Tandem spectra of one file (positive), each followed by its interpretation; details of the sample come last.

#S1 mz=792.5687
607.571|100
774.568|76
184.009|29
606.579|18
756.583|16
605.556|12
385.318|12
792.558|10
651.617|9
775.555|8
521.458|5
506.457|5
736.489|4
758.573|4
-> Level 3: PS 36:0 | C42H82NO10P | [M+H]+. Retention time: 1511 s.
Fragment ions: m/z 774.568 C42H81NO9P+ loss of H2O; m/z 606.579 C39H76NO3+; m/z 605.556 C36H78O4P+; m/z 521.458 C33H61O4+; m/z 506.457 C32H60NO3+

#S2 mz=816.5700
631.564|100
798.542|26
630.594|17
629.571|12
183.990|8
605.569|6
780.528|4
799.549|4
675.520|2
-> Lipid: PS 38:2 (C44H82NO10P, [M+H]+). Retention time: 1699 s.
Fragment ions: m/z 631.564 C41H75O4+

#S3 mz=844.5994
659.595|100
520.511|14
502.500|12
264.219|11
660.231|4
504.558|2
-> Level 3: PS 40:2 | C46H86NO10P | [M+H]+. Retention time: 1996 s.
Fragment ions: m/z 659.595 C43H79O4+; m/z 502.500 C34H64NO+; m/z 264.219 C13H30NO4+

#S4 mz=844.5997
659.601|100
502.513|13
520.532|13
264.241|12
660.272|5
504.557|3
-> phosphatidylserine; PS 40:2; C46H86NO10P; [M+H]+. Retention time: 2059 s.

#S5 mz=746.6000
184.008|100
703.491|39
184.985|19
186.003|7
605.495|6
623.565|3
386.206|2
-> Not annotated. Retention time: 2565 s.

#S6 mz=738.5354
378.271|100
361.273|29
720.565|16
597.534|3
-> The ion is C42H77NO7P+. Estimated probability 0.92. Retention time: 2686 s.
Fragment ions: m/z 378.271 C19H41NO4P+; m/z 361.273 C23H37O3+

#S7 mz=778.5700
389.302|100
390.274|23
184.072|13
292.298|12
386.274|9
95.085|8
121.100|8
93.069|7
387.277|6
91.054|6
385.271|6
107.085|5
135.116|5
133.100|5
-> The ion is C45H81NO7P+. Estimated probability 0.96. Retention time: 2843 s.
Fragment ions: m/z 389.302 C25H41O3+; m/z 292.298 C20H38N+; m/z 184.072 C5H15NO4P+; m/z 135.116 C10H15+; m/z 133.100 C10H13+; m/z 121.100 C9H13+; m/z 107.085 C8H11+; m/z 95.085 C7H11+; m/z 93.069 C7H9+; m/z 91.054 C7H7+

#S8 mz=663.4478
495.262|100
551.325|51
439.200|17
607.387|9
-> Level 2: Tris(2,4-di-tert-butylphenyl)phosphate | C42H63O4P | [M+H]+ | CC(C)(C)c1ccc(OP(=O)(Oc2ccc(C(C)(C)C)cc2C(C)(C)C)Oc2ccc(C(C)(C)C)cc2C(C)(C)C)c(C(C)(C)C)c1. Retention time: 2883 s.
Fragment ions: m/z 607.387 C38H56O4P+ loss of C4H8; m/z 551.325 C34H48O4P+; m/z 495.262 C30H40O4P+; m/z 439.200 C26H32O4P+

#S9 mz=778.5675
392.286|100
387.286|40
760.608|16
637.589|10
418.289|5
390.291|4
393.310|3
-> The ion is C45H81NO7P+. Likely class: Glycerophospholipids. Estimated probability 0.97. Retention time: 3035 s.
Fragment ions: m/z 637.589 C44H77O2+; m/z 387.286 C25H39O3+

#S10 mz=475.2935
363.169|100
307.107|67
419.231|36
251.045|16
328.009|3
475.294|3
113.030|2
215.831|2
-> Ion C28H44O4P+, likely [M+H]+ of C28H43O4P; structure open. Likely class: Organic phosphoric acids and derivatives. Estimated probability 0.96. Retention time: 3071 s.
Ranked candidates for C28H43O4P [M+H]+: bis(2,4-ditert-butylphenyl) hydrogen phosphate, CC(C)(C)c1ccc(OP(=O)(O)Oc2ccc(C(C)(C)C)cc2C(C)(C)C)c(C(C)(C)C)c1: 0.40; other: 0.60
Fragment ions: m/z 475.294 C28H44O4P+ precursor; m/z 419.231 C24H36O4P+ loss of C4H8; m/z 363.169 C20H28O4P+; m/z 307.107 C16H20O4P+

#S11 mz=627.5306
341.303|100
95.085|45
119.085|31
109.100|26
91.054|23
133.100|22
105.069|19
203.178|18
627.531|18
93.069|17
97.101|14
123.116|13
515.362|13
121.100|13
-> Ion C41H71O4+, likely [M+H-H2O]+ of C41H72O5; structure open. Estimated probability 0.95. Retention time: 3114 s.
Fragment ions: m/z 627.531 C41H71O4+ precursor; m/z 341.303 C21H41O3+; m/z 203.178 C15H23+; m/z 133.100 C10H13+; m/z 123.116 C9H15+; m/z 121.100 C9H13+; m/z 119.085 C9H11+; m/z 109.100 C8H13+; m/z 105.069 C8H9+; m/z 97.101 C7H13+; m/z 95.085 C7H11+; m/z 93.069 C7H9+; m/z 91.054 C7H7+

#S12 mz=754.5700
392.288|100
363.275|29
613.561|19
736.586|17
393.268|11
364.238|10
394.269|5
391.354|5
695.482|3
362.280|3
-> The ion is C43H81NO7P+. Estimated probability 0.91. Retention time: 3119 s.
Fragment ions: m/z 392.288 C20H43NO4P+; m/z 391.354 C26H47O2+

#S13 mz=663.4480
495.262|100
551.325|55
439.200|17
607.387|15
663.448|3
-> Neutral formula C42H63O4P ([M+H]+); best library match Tris(2,4-di-tert-butylphenyl)phosphate, SMILES CC(C)(C)c1cc(C(C)(C)C)ccc1OP(=O)(Oc1ccc(C(C)(C)C)cc1C(C)(C)C)Oc1ccc(C(C)(C)C)cc1C(C)(C)C. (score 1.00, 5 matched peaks). Retention time: 3136 s.
Fragment ions: m/z 663.448 C42H64O4P+ precursor; m/z 607.387 C38H56O4P+ loss of C4H8; m/z 551.325 C34H48O4P+; m/z 495.262 C30H40O4P+; m/z 439.200 C26H32O4P+

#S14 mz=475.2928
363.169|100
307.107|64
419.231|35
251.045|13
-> Ion C28H44O4P+, likely [M+H]+ of C28H43O4P; structure open. Estimated probability 0.99. Retention time: 3138 s.
Ranked candidates for C28H43O4P [M+H]+: bis(2,4-ditert-butylphenyl) hydrogen phosphate, CC(C)(C)c1ccc(OP(=O)(O)Oc2ccc(C(C)(C)C)cc2C(C)(C)C)c(C(C)(C)C)c1: 0.36; other: 0.64
Fragment ions: m/z 419.231 C24H36O4P+ loss of C4H8; m/z 363.169 C20H28O4P+; m/z 307.107 C16H20O4P+; m/z 251.045 C12H12O4P+

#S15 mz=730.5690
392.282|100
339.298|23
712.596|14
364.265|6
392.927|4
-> The ion is C41H81NO7P+. Likely class: Glycerophospholipids. Estimated probability 0.96. Retention time: 3221 s.

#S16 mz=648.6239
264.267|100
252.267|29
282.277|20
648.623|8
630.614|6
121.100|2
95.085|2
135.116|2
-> [M+H]+ of Cer 18:1;O2/24:1, C42H81NO3 (rule-based lipid annotation). Double-bond positions are not determined. Retention time: 3424 s.
Fragment ions: m/z 648.623 C42H82NO3+ precursor; m/z 630.614 C42H80NO2+ loss of H2O; m/z 282.277 C18H36NO+; m/z 264.267 C18H34N+; m/z 252.267 C17H34N+

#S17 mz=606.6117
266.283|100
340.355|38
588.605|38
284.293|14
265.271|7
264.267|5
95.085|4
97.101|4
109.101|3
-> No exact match. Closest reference: Cer 40:1;O2 ([M+H]+ 622.6133), shifted by -15.9949 (-O). Ion C40H80NO2+, neutral C40H79NO2. Reads as one oxygen fewer (a deoxy form). The scaffold is a hypothesis. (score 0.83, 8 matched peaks). Retention time: 3480 s.
Fragment ions: m/z 588.605 C40H78NO+ loss of H2O; m/z 340.355 C22H46NO+; m/z 284.293 C18H38NO+; m/z 266.283 C18H36N+; m/z 264.267 C18H34N+; m/z 109.101 C8H13+; m/z 97.101 C7H13+; m/z 95.085 C7H11+

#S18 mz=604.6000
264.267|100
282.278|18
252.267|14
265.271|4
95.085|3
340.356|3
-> Fragments are those of a ceramide. Mass fits Cer 18:1;O2/22:0, C40H79NO3, as [M+H-H2O]+. Retention time: 3481 s.
Fragment ions: m/z 282.278 C18H36NO+; m/z 264.267 C18H34N+; m/z 252.267 C17H34N+

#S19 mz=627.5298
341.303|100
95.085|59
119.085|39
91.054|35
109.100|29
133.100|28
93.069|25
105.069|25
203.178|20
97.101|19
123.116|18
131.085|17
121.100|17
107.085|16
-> Ion C41H71O4+, likely [M+H-H2O]+ of C41H72O5; structure open. Likely class: Glycerolipids. Estimated probability 0.95. Retention time: 4356 s.
Fragment ions: m/z 341.303 C21H41O3+; m/z 203.178 C15H23+; m/z 133.100 C10H13+; m/z 131.085 C10H11+; m/z 123.116 C9H15+; m/z 121.100 C9H13+; m/z 119.085 C9H11+; m/z 109.100 C8H13+; m/z 107.085 C8H11+; m/z 105.069 C8H9+; m/z 97.101 C7H13+; m/z 95.085 C7H11+; m/z 93.069 C7H9+; m/z 91.054 C7H7+

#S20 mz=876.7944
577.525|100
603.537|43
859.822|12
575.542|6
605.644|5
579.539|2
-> triacylglycerol; TG 52:2; C55H102O6; [M+NH4]+. Retention time: 4931 s.
Fragment ions: m/z 603.537 C39H71O4+; m/z 575.542 C38H71O3+

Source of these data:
Sample origin: Homo sapiens
Mass spectrometer: LTQ Orbitrap Velos
Preparation in this study: Lipids extracted from infected cells; LC-MS on LTQ Orbitrap Velos in positive ionization mode.
Run details: dose: MOI 5; time: 60 h post-infection; strain: 2B4; method: lipidomics, positive ionization, LTQ Orbitrap Velos; material: cells; treatment: icSARS-CoV infection
Dataset: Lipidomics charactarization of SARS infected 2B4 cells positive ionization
